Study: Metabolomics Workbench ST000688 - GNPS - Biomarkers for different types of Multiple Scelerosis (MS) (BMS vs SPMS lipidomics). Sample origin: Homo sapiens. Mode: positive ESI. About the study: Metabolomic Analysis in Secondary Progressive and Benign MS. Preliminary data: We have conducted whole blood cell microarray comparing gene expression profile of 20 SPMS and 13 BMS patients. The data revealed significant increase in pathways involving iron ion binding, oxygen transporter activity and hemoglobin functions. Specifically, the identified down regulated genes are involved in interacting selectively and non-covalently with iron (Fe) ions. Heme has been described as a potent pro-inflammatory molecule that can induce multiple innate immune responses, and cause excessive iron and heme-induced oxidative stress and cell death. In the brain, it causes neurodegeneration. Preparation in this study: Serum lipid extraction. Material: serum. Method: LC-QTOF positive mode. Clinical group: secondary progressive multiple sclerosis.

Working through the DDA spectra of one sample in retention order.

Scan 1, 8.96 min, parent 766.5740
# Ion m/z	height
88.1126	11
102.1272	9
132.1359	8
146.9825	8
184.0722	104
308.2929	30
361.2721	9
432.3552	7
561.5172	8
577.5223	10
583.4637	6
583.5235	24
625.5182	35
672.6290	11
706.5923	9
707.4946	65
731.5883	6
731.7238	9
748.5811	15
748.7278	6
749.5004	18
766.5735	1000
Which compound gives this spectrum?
Ion formula C44H81NO7P+; adduct and structure open. Class: Glycerophospholipids.
Fragment ions: m/z 88.1126 C5H14N+; m/z 102.1272 C6H16N+; m/z 146.9825 C4H4O4P+; m/z 184.0722 C5H15NO4P+; m/z 308.2929 C20H38NO+; m/z 361.2721 C23H37O3+; m/z 583.4637 C31H68O7P+; m/z 707.4946 C41H72O7P+ (loss of C3H9N); m/z 766.5735 C44H81NO7P+ (precursor)

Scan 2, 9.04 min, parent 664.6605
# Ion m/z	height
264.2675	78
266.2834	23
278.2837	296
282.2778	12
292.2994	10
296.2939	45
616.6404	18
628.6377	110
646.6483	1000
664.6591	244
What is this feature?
Ion formula C43H86NO3+; adduct and structure open. Class: Sphingolipids.
Fragment ions: m/z 264.2675 C18H34N+; m/z 278.2837 C19H36N+; m/z 296.2939 C19H38NO+; m/z 628.6377 C43H82NO+ (loss of 2 H2O); m/z 646.6483 C43H84NO2+ (loss of H2O); m/z 664.6591 C43H86NO3+ (precursor)

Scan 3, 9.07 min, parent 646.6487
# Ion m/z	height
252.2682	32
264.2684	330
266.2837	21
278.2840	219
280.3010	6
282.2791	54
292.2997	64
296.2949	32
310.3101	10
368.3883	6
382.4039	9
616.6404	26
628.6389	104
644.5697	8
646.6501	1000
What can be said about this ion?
Ion formula C43H84NO2+; adduct and structure open. Class: Sphingolipids. Possibly an in-source product of 2.
Fragment ions: m/z 252.2682 C17H34N+; m/z 264.2684 C18H34N+; m/z 266.2837 C18H36N+; m/z 278.2840 C19H36N+; m/z 282.2791 C18H36NO+; m/z 292.2997 C20H38N+; m/z 296.2949 C19H38NO+; m/z 616.6404 C42H82NO+ (loss of CH2O); m/z 628.6389 C43H82NO+ (loss of H2O); m/z 646.6501 C43H84NO2+ (precursor)

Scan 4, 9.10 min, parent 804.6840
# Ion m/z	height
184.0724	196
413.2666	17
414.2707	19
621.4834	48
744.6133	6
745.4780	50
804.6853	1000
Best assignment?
Level 3: PC O-38:0 | C46H94NO7P | [M+H]+.
Fragment ions: m/z 184.0724 C5H15NO4P+; m/z 621.4834 C34H70O7P+; m/z 804.6853 C46H95NO7P+ (precursor)

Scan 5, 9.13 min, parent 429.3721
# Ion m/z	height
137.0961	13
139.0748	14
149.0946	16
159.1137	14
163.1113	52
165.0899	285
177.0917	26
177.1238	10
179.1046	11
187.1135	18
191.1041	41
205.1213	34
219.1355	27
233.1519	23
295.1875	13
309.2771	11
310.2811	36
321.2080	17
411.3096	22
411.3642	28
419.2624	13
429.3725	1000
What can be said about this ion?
Ion formula C29H49O2+; adduct and structure open.
Structure candidates for C29H48O2 [M+H]+, most likely first: 0.27 CC(=CCCC(C)CCCC1(C)CCc2c(C)c(O)c(C)c(C)c2O1)CCCC(C)C; 0.08 C=C(C)C(CCC(C)CCCC(C)C)CCC1(C)CCc2c(C)c(O)c(C)c(C)c2O1; 0.05 Stigmastane-3,6-dione, CCC(CCC(C)C1CCC2C3CC(=O)C4CC(=O)CCC4(C)C3CCC12C)C(C)C; 0.60 something else
Fragment ions: m/z 137.0961 C9H13O+; m/z 139.0748 C8H11O2+; m/z 149.0946 C10H13O+; m/z 163.1113 C11H15O+; m/z 165.0899 C10H13O2+; m/z 177.0917 C11H13O2+; m/z 205.1213 C13H17O2+; m/z 233.1519 C15H21O2+; m/z 429.3725 C29H49O2+ (precursor)

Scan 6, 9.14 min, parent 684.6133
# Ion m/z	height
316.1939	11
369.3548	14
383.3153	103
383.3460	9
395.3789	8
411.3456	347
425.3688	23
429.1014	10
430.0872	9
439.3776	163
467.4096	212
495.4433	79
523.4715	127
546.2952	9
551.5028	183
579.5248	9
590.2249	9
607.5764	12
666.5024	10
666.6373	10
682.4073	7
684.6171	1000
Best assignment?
Lipid: TG 38:0 (C41H78O6, [M+NH4]+).
Fragment ions: m/z 383.3153 C23H43O4+; m/z 411.3456 C25H47O4+; m/z 439.3776 C27H51O4+; m/z 467.4096 C29H55O4+; m/z 523.4715 C33H63O4+; m/z 551.5028 C35H67O4+; m/z 684.6171 C41H82NO6+ (precursor)

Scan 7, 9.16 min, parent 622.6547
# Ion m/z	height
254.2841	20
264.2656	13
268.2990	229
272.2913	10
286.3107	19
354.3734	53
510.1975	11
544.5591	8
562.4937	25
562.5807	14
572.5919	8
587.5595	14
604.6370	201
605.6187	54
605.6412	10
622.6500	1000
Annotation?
Ion C41H84NO2+, likely [M+H]+ of C41H83NO2; structure open. Class: Fatty Acyls.
Structure candidates for C41H83NO2 [M+H]+, most likely first: 0.19 CCCCCCCCCCCCCCCCCCCCCCC(=O)NC(C)C(O)CCCCCCCCCCCCCCC (in silico); 0.81 something else
Fragment ions: m/z 254.2841 C17H36N+; m/z 268.2990 C18H38N+; m/z 286.3107 C18H40NO+; m/z 354.3734 C23H48NO+; m/z 604.6370 C41H82NO+ (loss of H2O); m/z 605.6187 C41H81O2+ (loss of NH3); m/z 622.6500 C41H84NO2+ (precursor)

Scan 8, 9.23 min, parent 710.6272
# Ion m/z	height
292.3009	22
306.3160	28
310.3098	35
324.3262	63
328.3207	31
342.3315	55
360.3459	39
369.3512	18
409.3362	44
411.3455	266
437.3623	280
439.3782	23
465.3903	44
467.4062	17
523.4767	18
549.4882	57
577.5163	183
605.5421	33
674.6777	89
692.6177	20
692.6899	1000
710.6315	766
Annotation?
[M+NH4]+ of TG 40:1, C43H80O6 (rule-based lipid annotation). Only the total of carbons and double bonds is known.
Fragment ions: m/z 324.3262 C21H42NO+; m/z 411.3455 C25H47O4+; m/z 437.3623 C27H49O4+; m/z 465.3903 C29H53O4+; m/z 549.4882 C35H65O4+; m/z 577.5163 C37H69O4+; m/z 710.6315 C43H84NO6+ (precursor)

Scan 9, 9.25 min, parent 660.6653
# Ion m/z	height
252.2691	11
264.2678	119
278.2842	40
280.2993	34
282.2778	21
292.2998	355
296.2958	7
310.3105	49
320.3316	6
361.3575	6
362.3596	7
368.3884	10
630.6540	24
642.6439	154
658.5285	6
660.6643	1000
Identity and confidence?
Level 3: Cer 44:1;O2 | C44H87NO3 | [M+H-H2O]+.
Fragment ions: m/z 264.2678 C18H34N+; m/z 278.2842 C19H36N+; m/z 280.2993 C19H38N+; m/z 282.2778 C18H36NO+; m/z 292.2998 C20H38N+; m/z 310.3105 C20H40NO+; m/z 630.6540 C43H84NO+ (loss of CH2O); m/z 660.6643 C44H86NO2+ (precursor)

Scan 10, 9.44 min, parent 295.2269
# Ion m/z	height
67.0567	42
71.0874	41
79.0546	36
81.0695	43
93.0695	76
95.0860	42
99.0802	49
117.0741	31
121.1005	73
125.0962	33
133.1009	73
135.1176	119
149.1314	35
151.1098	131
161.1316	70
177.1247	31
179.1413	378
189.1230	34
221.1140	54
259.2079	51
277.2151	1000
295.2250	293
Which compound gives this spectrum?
Ion C18H31O3+, likely [M+H]+ of C18H30O3; structure open.
Fragment ions: m/z 81.0695 C6H9+; m/z 93.0695 C7H9+; m/z 95.0860 C7H11+; m/z 99.0802 C6H11O+; m/z 121.1005 C9H13+; m/z 133.1009 C10H13+; m/z 135.1176 C10H15+; m/z 161.1316 C12H17+; m/z 179.1413 C12H19O+; m/z 277.2151 C18H29O2+ (loss of H2O); m/z 295.2250 C18H31O3+ (precursor)

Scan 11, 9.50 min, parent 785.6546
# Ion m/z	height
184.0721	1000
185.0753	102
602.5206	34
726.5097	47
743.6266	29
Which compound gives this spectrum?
Fragments are those of a sphingomyelin. Mass fits SM 40:2;O2, C45H89N2O6P, as [M+H]+.
Fragment ions: m/z 184.0721 C5H15NO4P+

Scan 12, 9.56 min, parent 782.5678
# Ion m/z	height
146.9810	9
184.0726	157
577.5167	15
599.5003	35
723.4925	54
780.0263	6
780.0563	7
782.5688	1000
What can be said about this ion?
Ion formula C42H82NNaO8P+; adduct and structure open.
Fragment ions: m/z 146.9810 C2H5NaO4P+; m/z 723.4925 C39H73NaO8P+ (loss of C3H9N); m/z 782.5688 C42H82NNaO8P+ (precursor)

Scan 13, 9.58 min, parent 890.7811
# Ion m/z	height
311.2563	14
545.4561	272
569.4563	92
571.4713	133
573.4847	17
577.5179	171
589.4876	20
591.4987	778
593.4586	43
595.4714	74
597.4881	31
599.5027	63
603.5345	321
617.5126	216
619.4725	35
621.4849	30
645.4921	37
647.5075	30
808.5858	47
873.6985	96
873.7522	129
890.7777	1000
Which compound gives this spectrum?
Ion C55H104NO7+, likely [M+NH4]+ of C55H100O7; structure open. Class: Glycerolipids.
Fragment ions: m/z 545.4561 C35H61O4+; m/z 577.5179 C37H69O4+; m/z 591.4987 C37H67O5+; m/z 603.5345 C39H71O4+; m/z 617.5126 C39H69O5+; m/z 873.7522 C55H101O7+ (loss of NH3); m/z 890.7777 C55H104NO7+ (precursor)

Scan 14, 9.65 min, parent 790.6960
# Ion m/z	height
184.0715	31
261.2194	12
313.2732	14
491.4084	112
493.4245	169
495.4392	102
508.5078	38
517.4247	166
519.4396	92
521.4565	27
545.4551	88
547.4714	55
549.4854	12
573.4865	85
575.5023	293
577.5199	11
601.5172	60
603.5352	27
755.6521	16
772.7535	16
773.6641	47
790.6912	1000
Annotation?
[M+NH4]+ of TG 46:3, C49H88O6 (rule-based lipid annotation).
Fragment ions: m/z 261.2194 C18H29O+; m/z 313.2732 C19H37O3+; m/z 491.4084 C31H55O4+; m/z 493.4245 C31H57O4+; m/z 495.4392 C31H59O4+; m/z 508.5078 C33H66NO2+; m/z 517.4247 C33H57O4+; m/z 519.4396 C33H59O4+; m/z 521.4565 C33H61O4+; m/z 545.4551 C35H61O4+; m/z 547.4714 C35H63O4+; m/z 549.4854 C35H65O4+; m/z 573.4865 C37H65O4+; m/z 575.5023 C37H67O4+; m/z 601.5172 C39H69O4+; m/z 603.5352 C39H71O4+; m/z 755.6521 C49H87O5+ (loss of H2O + NH3); m/z 773.6641 C49H89O6+ (loss of NH3); m/z 790.6912 C49H92NO6+ (precursor)

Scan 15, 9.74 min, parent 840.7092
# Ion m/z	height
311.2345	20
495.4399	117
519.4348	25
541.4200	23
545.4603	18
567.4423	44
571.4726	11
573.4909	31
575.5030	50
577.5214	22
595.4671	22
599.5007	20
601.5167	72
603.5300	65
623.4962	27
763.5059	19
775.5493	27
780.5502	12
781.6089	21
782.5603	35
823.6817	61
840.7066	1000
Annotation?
Ion formula C53H94NO6+; adduct and structure open. Class: Glycerolipids.
Fragment ions: m/z 311.2345 C22H31O+; m/z 495.4399 C31H59O4+; m/z 541.4200 C35H57O4+; m/z 567.4423 C37H59O4+; m/z 571.4726 C37H63O4+; m/z 575.5030 C37H67O4+; m/z 595.4671 C39H63O4+; m/z 599.5007 C39H67O4+; m/z 601.5167 C39H69O4+; m/z 603.5300 C39H71O4+; m/z 823.6817 C53H91O6+ (loss of NH3); m/z 840.7066 C53H94NO6+ (precursor)

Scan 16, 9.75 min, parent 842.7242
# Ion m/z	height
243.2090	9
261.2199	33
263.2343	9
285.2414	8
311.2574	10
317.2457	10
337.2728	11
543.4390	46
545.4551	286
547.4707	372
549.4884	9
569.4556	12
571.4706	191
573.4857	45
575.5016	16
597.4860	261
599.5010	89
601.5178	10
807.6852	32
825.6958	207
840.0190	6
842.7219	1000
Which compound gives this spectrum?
Level 3: TG 50:5 | C53H92O6 | [M+NH4]+.
Fragment ions: m/z 261.2199 C18H29O+; m/z 543.4390 C35H59O4+; m/z 545.4551 C35H61O4+; m/z 547.4707 C35H63O4+; m/z 571.4706 C37H63O4+; m/z 573.4857 C37H65O4+; m/z 575.5016 C37H67O4+; m/z 597.4860 C39H65O4+; m/z 599.5010 C39H67O4+; m/z 807.6852 C53H91O5+ (loss of H2O + NH3); m/z 825.6958 C53H93O6+ (loss of NH3); m/z 842.7219 C53H96NO6+ (precursor)

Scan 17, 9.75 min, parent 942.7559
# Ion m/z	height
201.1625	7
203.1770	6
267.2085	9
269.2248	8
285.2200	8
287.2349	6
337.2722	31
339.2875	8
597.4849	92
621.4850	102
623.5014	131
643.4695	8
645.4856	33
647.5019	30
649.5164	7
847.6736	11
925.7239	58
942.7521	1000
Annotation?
Lipid: TG 58:11 (C61H96O6, [M+NH4]+).
Fragment ions: m/z 201.1625 C15H21+; m/z 267.2085 C20H27+; m/z 269.2248 C20H29+; m/z 285.2200 C20H29O+; m/z 287.2349 C20H31O+; m/z 337.2722 C21H37O3+; m/z 339.2875 C21H39O3+; m/z 597.4849 C39H65O4+; m/z 621.4850 C41H65O4+; m/z 623.5014 C41H67O4+; m/z 643.4695 C43H63O4+; m/z 645.4856 C43H65O4+; m/z 647.5019 C43H67O4+; m/z 649.5164 C43H69O4+; m/z 847.6736 C55H91O6+ (loss of C6H9N); m/z 925.7239 C61H97O6+ (loss of NH3); m/z 942.7521 C61H100NO6+ (precursor)

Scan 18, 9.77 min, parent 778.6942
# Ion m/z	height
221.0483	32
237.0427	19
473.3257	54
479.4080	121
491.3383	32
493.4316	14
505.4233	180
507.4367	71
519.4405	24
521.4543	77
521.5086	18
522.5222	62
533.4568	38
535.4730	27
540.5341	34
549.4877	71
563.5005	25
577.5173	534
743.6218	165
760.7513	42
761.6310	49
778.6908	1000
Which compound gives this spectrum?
[M+NH4]+ of TG 45:2, C48H88O6 (rule-based lipid annotation). Sum composition; the individual chains are not resolved.
Fragment ions: m/z 479.4080 C30H55O4+; m/z 505.4233 C32H57O4+; m/z 507.4367 C32H59O4+; m/z 519.4405 C33H59O4+; m/z 521.4543 C33H61O4+; m/z 522.5222 C34H68NO2+; m/z 533.4568 C34H61O4+; m/z 535.4730 C34H63O4+; m/z 540.5341 C34H70NO3+; m/z 549.4877 C35H65O4+; m/z 563.5005 C36H67O4+; m/z 577.5173 C37H69O4+; m/z 778.6908 C48H92NO6+ (precursor)

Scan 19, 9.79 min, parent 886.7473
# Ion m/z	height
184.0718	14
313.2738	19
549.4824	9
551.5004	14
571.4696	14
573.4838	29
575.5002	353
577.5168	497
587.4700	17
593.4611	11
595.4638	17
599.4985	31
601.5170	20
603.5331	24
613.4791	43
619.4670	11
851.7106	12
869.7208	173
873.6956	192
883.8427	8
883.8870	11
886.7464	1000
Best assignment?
Tentative composition C55H100NO7+.
Fragment ions: m/z 573.4838 C37H65O4+; m/z 575.5002 C37H67O4+; m/z 577.5168 C37H69O4+; m/z 599.4985 C39H67O4+; m/z 601.5170 C39H69O4+; m/z 603.5331 C39H71O4+; m/z 613.4791 C39H65O5+; m/z 869.7208 C55H97O7+ (loss of NH3); m/z 886.7464 C55H100NO7+ (precursor)

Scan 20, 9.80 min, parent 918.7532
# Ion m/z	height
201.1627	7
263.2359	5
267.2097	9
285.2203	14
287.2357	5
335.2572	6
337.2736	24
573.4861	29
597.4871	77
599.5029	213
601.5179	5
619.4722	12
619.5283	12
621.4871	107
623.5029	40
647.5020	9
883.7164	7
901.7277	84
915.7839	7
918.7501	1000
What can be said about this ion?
[M+NH4]+ of TG 56:9, C59H96O6 (rule-based lipid annotation).
Fragment ions: m/z 267.2097 C20H27+; m/z 285.2203 C20H29O+; m/z 337.2736 C21H37O3+; m/z 573.4861 C37H65O4+; m/z 597.4871 C39H65O4+; m/z 599.5029 C39H67O4+; m/z 619.4722 C41H63O4+; m/z 619.5283 C39H71O5+; m/z 621.4871 C41H65O4+; m/z 623.5029 C41H67O4+; m/z 647.5020 C43H67O4+; m/z 901.7277 C59H97O6+ (loss of NH3); m/z 918.7501 C59H100NO6+ (precursor)
